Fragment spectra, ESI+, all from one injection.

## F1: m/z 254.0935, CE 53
58.0292 / 44 = C2H4NO+ (loss of C11H13ClO)
115.0546 / 25 = C9H7+ (loss of C4H10ClNO2)
116.0624 / 9 = C9H8+•
117.0576 / 13 = C8H7N+•
125.0157 / 91 = C7H6Cl+ (loss of C6H11NO2)
128.0626 / 22 = C10H8+•
130.0655 / 10 = C9H8N+ (loss of C4H9ClO2)
131.0733 / 34 = C9H9N+•
139.0060 / 11
141.0702 / 34 = C11H9+ (loss of C2H8ClNO2)
142.0782 / 25 = C11H10+•
152.0266 / 66 = C8H7ClN+ (loss of C5H10O2)
163.0314 / 9 = C10H8Cl+ (loss of C3H9NO2)
166.0425 / 29 = C9H9ClN+ (loss of C4H8O2)
177.0475 / 10 = C11H10Cl+ (loss of C2H7NO2)
179.0627 / 11 = C11H12Cl+ (loss of C2H5NO2)
236.0849 / 10 = C13H15ClNO+ (loss of H2O)
254.0950 / 100 = precursor
Annotation: Ion C13H17ClNO2+, likely [M+H]+ of C13H16ClNO2; structure open. RT 152 s.

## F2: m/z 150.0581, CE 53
60.9863 / 9
86.0603 / 100 = C4H8NO+ (loss of CH4OS)
91.9498 / 14
107.0265 / 9
Annotation: Composition C5H12NO2S+; not identified further. RT 153 s.

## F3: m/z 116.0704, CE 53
55.0547 / 58 = C4H7+ (loss of CH3NO2)
55.9832 / 9
57.0578 / 13
58.0656 / 55 = C3H8N+ (loss of C2H2O2)
59.0735 / 15
60.0815 / 9 = C3H10N+ (loss of C2O2)
72.0811 / 100 = C4H10N+ (loss of CO2)
Annotation: Composition C5H10NO2+; not identified further. RT 156 s.

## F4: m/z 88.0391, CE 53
58.0653 / 4
70.0290 / 4
70.0654 / 13
71.0130 / 100 = C3H3O2+ (loss of NH3)
88.0397 / 21 = precursor
Annotation: Composition C3H6NO2+; not identified further. RT 160 s.

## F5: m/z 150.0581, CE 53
86.0603 / 100 = C4H8NO+ (loss of CH4OS)
106.0657 / 9
124.0763 / 13
124.1134 / 8
Annotation: Ion C5H12NO2S+, likely [M+H]+ of C5H11NO2S; structure open. RT 163 s.

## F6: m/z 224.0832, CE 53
67.0546 / 4 = C5H7+ (loss of C7H8ClNO)
89.0388 / 10
90.0466 / 3
95.0490 / 2 = C6H7O+ (loss of C6H8ClN)
98.9999 / 5
115.0546 / 8 = C9H7+ (loss of C3H8ClNO)
116.0624 / 8
125.0157 / 100 = C7H6Cl+ (loss of C5H9NO)
128.0623 / 9
129.0701 / 7 = C10H9+ (loss of C2H6ClNO)
152.0626 / 4
153.0703 / 8
154.0781 / 4
163.0314 / 4 = C10H8Cl+ (loss of C2H7NO)
165.0106 / 3 = C9H6ClO+ (loss of C3H9N)
179.0627 / 9 = C11H12Cl+ (loss of CH3NO)
207.0577 / 16 = C12H12ClO+ (loss of NH3)
224.0842 / 7 = precursor
Annotation: Tentative: Norketamine (C12H14ClNO, [M+H]+), c1cccc(Cl)c1C1(N)CCCCC1=O, or a close isomer. (Benzene and substituted derivatives). RT 166 s.

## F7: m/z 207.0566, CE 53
67.0546 / 7 = C5H7+ (loss of C7H5ClO)
89.0389 / 13 = C7H5+ (loss of C5H7ClO)
95.0494 / 8 = C6H7O+ (loss of C6H5Cl)
99.0000 / 7 = C5H4Cl+ (loss of C7H8O)
102.0468 / 8
115.0547 / 13 = C9H7+ (loss of C3H5ClO)
116.0624 / 8
125.0157 / 100 = C7H6Cl+ (loss of C5H6O)
128.0627 / 10 = C10H8+•
129.0702 / 7 = C10H9+ (loss of C2H3ClO)
138.9951 / 9 = C7H4ClO+ (loss of C5H8)
141.0107 / 6 = C7H6ClO+ (loss of C5H6)
152.0627 / 4
153.0703 / 7 = C12H9+ (loss of H3ClO)
165.0106 / 12 = C9H6ClO+ (loss of C3H6)
166.0507 / 4
179.0629 / 9 = C11H12Cl+ (loss of CO)
207.0577 / 24 = precursor
Annotation: Composition C12H12ClO+; not identified further. RT 169 s.
Ranked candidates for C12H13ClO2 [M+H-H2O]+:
  2-(2-chlorophenyl)-2-hydroxycyclohexan-1-one, O=C1CCCCC1(O)c1ccccc1Cl, p=15%
  other, p=85%

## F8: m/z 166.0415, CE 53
51.9361 / 1
57.0196 / 1
61.0020 / 2
63.0233 / 3
65.0391 / 2
72.9840 / 2
75.9782 / 1
89.0388 / 31 = C7H5+ (loss of C2H4ClN)
90.0467 / 10 = C7H6+•
98.9999 / 14 = C5H4Cl+ (loss of C4H5N)
125.0157 / 100 = C7H6Cl+ (loss of C2H3N)
143.0935 / 2
148.0403 / 3
Annotation: Composition C9H9ClN+; not identified further. Likely class: Benzene and substituted derivatives. RT 169 s.

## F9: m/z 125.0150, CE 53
63.0236 / 9 = C5H3+ (loss of C2H3Cl)
84.0441 / 9
89.0388 / 36 = C7H5+ (loss of HCl)
90.0468 / 21 = C7H6+•
98.9995 / 14 = C5H4Cl+ (loss of C2H2)
125.0156 / 100 = precursor
Annotation: Composition C7H6Cl+; not identified further. RT 172 s.

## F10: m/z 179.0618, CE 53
63.0234 / 2
65.0387 / 1
67.0545 / 3
89.0388 / 17 = C7H5+ (loss of C4H7Cl)
90.0465 / 5
98.9999 / 9 = C5H4Cl+ (loss of C6H8)
115.0545 / 4 = C9H7+ (loss of C2H5Cl)
116.0626 / 2
125.0156 / 100 = C7H6Cl+ (loss of C4H6)
128.0474 / 1
128.0627 / 4
129.0703 / 10 = C10H9+ (loss of CH3Cl)
143.0858 / 2
144.0941 / 4
164.0399 / 1
179.0627 / 11 = precursor
Annotation: Composition C11H12Cl+; not identified further. Likely class: Benzene and substituted derivatives. RT 173 s.

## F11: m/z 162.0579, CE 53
58.0656 / 100 = C3H8N+ (loss of C3H4O2S)
58.9954 / 92 = C2H3S+ (loss of C4H9NO2)
59.0689 / 71
59.9948 / 13
59.9987 / 43
66.0423 / 4
73.0109 / 5 = C3H5S+ (loss of C3H7NO2)
74.0143 / 6
86.9903 / 9 = C3H3OS+ (loss of C3H9NO)
87.9937 / 10
99.0266 / 6 = C5H7S+ (loss of CH5NO2)
100.0303 / 18
105.0009 / 5 = C3H5O2S+ (loss of C3H7N)
106.0040 / 4
117.0572 / 8
127.0550 / 3
128.0624 / 34
146.0354 / 6
Annotation: Ion C6H12NO2S+, likely [M+H]+ of C6H11NO2S; structure open. Likely class: Carboxylic acids and derivatives. RT 176 s.
Ranked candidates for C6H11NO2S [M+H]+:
  CC1(C)NC(C(=O)O)CS1, p=14%
  2-ethyl-1,3-thiazolidine-4-carboxylic acid, CCC1NC(C(=O)O)CS1, p=11%
  other, p=75%

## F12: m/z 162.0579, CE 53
55.0546 / 2
58.0656 / 100 = C3H8N+ (loss of C3H4O2S)
58.9954 / 12 = C2H3S+ (loss of C4H9NO2)
59.0689 / 3
59.9833 / 3
59.9988 / 3
60.9912 / 82
65.0389 / 4
68.0497 / 2
75.0067 / 5
88.9860 / 10
91.9491 / 2
99.0267 / 2
101.0223 / 13
106.9967 / 5
118.0489 / 5
129.0656 / 3
147.0279 / 4
Annotation: Ion C6H12NO2S+, likely [M+H]+ of C6H11NO2S; structure open. Likely class: Carboxylic acids and derivatives. RT 176 s.
Ranked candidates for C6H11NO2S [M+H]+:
  CC1(C)NC(C(=O)O)CS1, p=33%
  2-ethyl-1,3-thiazolidine-4-carboxylic acid, CCC1NC(C(=O)O)CS1, p=13%
  other, p=54%

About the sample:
Source: Rattus norvegicus
Mass spectrometer: Thermo Q Exactive Orbitrap
Health: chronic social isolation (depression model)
Treatment: vehicle (saline)
Material: serum
Time: 3 weeks treatment
Run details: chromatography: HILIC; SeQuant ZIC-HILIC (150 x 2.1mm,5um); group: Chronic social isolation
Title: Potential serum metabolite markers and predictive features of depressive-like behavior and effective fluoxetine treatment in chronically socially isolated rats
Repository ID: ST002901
